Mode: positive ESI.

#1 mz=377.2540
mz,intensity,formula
79.055,49,C6H7+
81.070,95,C6H9+
89.060,164,C4H9O2+
93.070,129,C7H9+
95.086,74,C7H11+
97.065,67,C6H9O+
97.101,34,
99.044,87,C5H7O2+
121.101,191,C9H13+
133.086,58,
139.112,287,C9H15O+
183.138,999,C11H19O2+ loss of C8H18O5
201.149,124,C11H21O3+ loss of C8H16O4
245.175,57,C13H25O4+ loss of C6H12O3
Which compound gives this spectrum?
The ion is C19H37O7+. Another ion of the same compound would help confirm this. Estimated probability 0.98. Observed at 6.7 min.

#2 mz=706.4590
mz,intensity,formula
83.086,67,C6H11+
87.044,140,C4H7O2+
89.060,809,C4H9O2+
97.101,266,C7H13+
99.044,73,C5H7O2+
107.086,84,C8H11+
125.096,468,C8H13O+
133.086,521,
143.107,103,C8H15O2+
169.123,999,C10H17O2+
177.112,136,
187.133,134,C10H19O3+
231.160,137,C12H23O4+
275.186,149,C14H27O5+
Which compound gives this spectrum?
Likely formula C32H64O15 ([M+NH4]+, ion C32H68NO15+). Estimated probability 0.95. Observed at 6.7 min.

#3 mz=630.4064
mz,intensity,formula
89.060,187,C4H9O2+
97.101,35,
125.096,40,C8H13O+
133.086,137,
177.113,39,
215.128,999,C11H19O4+
259.155,186,C13H23O5+
303.181,173,C15H27O6+
347.207,85,
391.233,39,
435.259,30,
567.339,88,C27H51O12+ loss of C2H9NO
630.407,130,C29H60NO13+ (precursor)
Identity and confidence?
Likely formula C29H56O13 ([M+NH4]+, ion C29H60NO13+). Estimated probability 0.95. Observed at 6.7 min.

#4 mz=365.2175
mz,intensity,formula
81.070,193,C6H9+
87.044,297,C4H7O2+
89.060,224,C4H9O2+
93.070,193,C7H9+
103.039,310,C4H7O3+
103.075,447,C5H11O2+
121.101,401,C9H13+
139.112,999,C9H15O+
147.102,479,C7H15O3+
157.122,208,C9H17O2+
183.138,537,C11H19O2+ loss of C6H14O6
201.148,262,C11H21O3+ loss of C6H12O5
215.128,660,C11H19O4+ loss of C6H14O4
289.201,586,C15H29O5+ loss of C2H4O3
What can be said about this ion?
Likely formula C17H32O8 ([M+H]+, ion C17H33O8+). Estimated probability 0.91. Observed at 6.8 min.

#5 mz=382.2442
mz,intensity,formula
87.044,267,C4H7O2+
103.039,308,C4H7O3+
103.076,397,C5H11O2+
121.101,274,C9H13+
139.112,837,C9H15O+
147.102,650,C7H15O3+
157.123,236,C9H17O2+
163.097,260,C7H15O4+
183.138,397,C11H19O2+ loss of C6H17NO6
201.149,264,C11H21O3+ loss of C6H15NO5
245.175,230,C13H25O4+ loss of C4H11NO4
289.201,999,C15H29O5+ loss of C2H7NO3
301.202,285,C16H29O5+ loss of CH7NO3
319.212,330,C16H31O6+ loss of CH5NO2
What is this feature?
Likely formula C17H32O8 ([M+NH4]+, ion C17H36NO8+). Estimated probability 0.88. Observed at 6.8 min.

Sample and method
Source given for the study: environmental samples
Mass spectrometer: Q Exactive
Study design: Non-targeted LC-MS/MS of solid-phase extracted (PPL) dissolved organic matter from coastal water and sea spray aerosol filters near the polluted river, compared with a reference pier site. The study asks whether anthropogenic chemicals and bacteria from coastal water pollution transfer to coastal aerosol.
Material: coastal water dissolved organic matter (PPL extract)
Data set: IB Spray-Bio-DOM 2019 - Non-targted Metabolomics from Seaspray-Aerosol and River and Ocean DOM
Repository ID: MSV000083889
